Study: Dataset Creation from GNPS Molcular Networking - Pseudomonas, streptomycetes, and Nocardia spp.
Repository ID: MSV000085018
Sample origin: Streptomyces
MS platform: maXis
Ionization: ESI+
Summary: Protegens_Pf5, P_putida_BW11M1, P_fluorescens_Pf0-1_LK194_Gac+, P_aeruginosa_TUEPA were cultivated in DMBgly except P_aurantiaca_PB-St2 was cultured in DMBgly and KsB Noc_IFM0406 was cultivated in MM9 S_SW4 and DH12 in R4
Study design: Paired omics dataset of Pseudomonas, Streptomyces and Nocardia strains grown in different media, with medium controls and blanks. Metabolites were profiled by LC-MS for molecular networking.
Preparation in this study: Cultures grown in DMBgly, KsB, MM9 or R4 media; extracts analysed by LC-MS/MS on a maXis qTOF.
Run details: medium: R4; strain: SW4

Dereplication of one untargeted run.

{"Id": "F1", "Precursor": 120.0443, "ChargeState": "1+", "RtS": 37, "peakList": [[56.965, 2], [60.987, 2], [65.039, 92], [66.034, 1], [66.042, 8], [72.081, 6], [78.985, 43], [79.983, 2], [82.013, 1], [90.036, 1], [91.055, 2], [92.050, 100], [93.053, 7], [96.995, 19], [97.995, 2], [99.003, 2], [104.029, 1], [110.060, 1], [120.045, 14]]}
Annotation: Composition C7H6NO+; not identified further.
Peaks:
- 65.039 = C5H5+ loss of C2HNO
- 92.050 = C6H6N+ loss of CO
- 120.045 = C7H6NO+ precursor

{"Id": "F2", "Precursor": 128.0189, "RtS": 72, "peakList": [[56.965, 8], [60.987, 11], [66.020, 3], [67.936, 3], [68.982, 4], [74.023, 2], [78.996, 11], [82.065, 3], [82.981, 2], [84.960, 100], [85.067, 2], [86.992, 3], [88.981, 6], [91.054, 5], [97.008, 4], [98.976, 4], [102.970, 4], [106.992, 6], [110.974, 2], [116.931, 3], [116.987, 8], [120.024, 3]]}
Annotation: Unknown.

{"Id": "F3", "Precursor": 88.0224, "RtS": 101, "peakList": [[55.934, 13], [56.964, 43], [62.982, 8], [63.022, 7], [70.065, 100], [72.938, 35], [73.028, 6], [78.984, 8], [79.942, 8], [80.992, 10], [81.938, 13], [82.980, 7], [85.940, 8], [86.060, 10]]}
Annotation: Unknown.

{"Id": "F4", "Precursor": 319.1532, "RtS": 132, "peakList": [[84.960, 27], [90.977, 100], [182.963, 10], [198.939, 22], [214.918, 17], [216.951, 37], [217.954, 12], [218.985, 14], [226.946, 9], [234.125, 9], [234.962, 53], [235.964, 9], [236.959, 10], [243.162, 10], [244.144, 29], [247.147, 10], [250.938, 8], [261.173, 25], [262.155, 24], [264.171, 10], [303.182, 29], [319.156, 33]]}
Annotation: Unknown.

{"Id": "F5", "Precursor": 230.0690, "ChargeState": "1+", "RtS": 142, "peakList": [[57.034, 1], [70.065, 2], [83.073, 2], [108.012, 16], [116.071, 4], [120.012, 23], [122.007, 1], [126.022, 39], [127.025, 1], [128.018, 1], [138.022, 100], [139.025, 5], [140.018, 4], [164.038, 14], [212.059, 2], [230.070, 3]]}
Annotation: Neutral formula C6H15NO6S ([M+H]+); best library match TES, SMILES O=S(=O)(O)CCNC(CO)(CO)CO.
Peaks:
- 57.034 = C3H5O+ loss of C3H11NO5S
- 108.012 = C2H6NO2S+ loss of C4H10O4
- 120.012 = C3H6NO2S+ loss of C3H10O4
- 126.022 = C2H8NO3S+ loss of C4H8O3
- 138.022 = C3H8NO3S+ loss of C3H8O3
- 164.038 = C5H10NO3S+ loss of CH6O3
- 212.059 = C6H14NO5S+ loss of H2O
- 230.070 = C6H16NO6S+ precursor

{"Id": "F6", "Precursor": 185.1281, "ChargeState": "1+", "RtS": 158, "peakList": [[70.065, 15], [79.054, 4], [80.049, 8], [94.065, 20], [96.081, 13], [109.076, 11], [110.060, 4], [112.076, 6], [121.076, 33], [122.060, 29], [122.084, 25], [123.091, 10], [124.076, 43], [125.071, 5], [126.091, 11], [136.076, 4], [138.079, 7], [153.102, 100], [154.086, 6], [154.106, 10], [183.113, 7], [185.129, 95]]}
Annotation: Likely formula C9H16N2O2 ([M+H]+, ion C9H17N2O2+).
Peaks:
- 70.065 = C4H8N+ loss of C5H9NO2
- 80.049 = C5H6N+ loss of C4H11NO2
- 94.065 = C6H8N+ loss of C3H9NO2
- 96.081 = C6H10N+ loss of C3H7NO2
- 109.076 = C6H9N2+ loss of C3H8O2
- 112.076 = C6H10NO+ loss of C3H7NO
- 121.076 = C7H9N2+ loss of C2H8O2
- 122.060 = C7H8NO+ loss of C2H9NO
- 122.084 = C7H10N2+•
- 123.091 = C7H11N2+ loss of C2H6O2
- 124.076 = C7H10NO+ loss of C2H7NO
- 125.071 = C6H9N2O+ loss of C3H8O
- 126.091 = C7H12NO+ loss of C2H5NO
- 136.076 = C8H10NO+ loss of CH7NO
- 153.102 = C8H13N2O+ loss of CH4O
- 154.086 = C8H12NO2+ loss of CH5N
- 185.129 = C9H17N2O2+ precursor

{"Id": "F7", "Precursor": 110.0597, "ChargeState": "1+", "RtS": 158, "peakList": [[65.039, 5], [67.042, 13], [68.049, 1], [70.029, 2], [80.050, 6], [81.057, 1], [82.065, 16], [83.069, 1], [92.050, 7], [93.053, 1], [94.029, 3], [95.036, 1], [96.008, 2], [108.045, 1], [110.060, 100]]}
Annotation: Likely formula C6H7NO ([M+H]+, ion C6H8NO+). Likely class: Pyridines and derivatives.
Peaks:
- 65.039 = C5H5+ loss of CH3NO
- 68.049 = C4H6N+ loss of C2H2O
- 70.029 = C3H4NO+ loss of C3H4
- 80.050 = C5H6N+ loss of CH2O
- 82.065 = C5H8N+ loss of CO
- 92.050 = C6H6N+ loss of H2O
- 94.029 = C5H4NO+ loss of CH4
- 110.060 = C6H8NO+ precursor
Possible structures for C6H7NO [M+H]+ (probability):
- 3-Hydroxy-2-methylpyridine, Cc1ncccc1O, p=14%
- 6-Methyl-3-hydroxypyridine, Cc1ccc(O)cn1, p=4%
- other, p=82%

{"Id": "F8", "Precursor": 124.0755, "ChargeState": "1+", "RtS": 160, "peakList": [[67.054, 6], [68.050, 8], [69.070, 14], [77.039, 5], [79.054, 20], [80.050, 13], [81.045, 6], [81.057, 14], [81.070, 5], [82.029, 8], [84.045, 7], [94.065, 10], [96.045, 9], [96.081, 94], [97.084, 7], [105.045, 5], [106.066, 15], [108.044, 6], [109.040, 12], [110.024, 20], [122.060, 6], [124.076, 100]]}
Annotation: Composition C7H10NO+; not identified further. Co-elutes with F6, which gives this ion as a fragment: possibly formed in the source.
Peaks:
- 67.054 = C5H7+ loss of C2H3NO
- 68.050 = C4H6N+ loss of C3H4O
- 69.070 = C5H9+ loss of C2HNO
- 77.039 = C6H5+ loss of CH5NO
- 79.054 = C6H7+ loss of CH3NO
- 80.050 = C5H6N+ loss of C2H4O
- 81.070 = C6H9+ loss of HNCO
- 82.029 = C4H4NO+ loss of C3H6
- 84.045 = C4H6NO+ loss of C3H4
- 94.065 = C6H8N+ loss of CH2O
- 96.045 = C5H6NO+ loss of C2H4
- 96.081 = C6H10N+ loss of CO
- 106.066 = C7H8N+ loss of H2O
- 108.044 = C6H6NO+ loss of CH4
- 124.076 = C7H10NO+ precursor
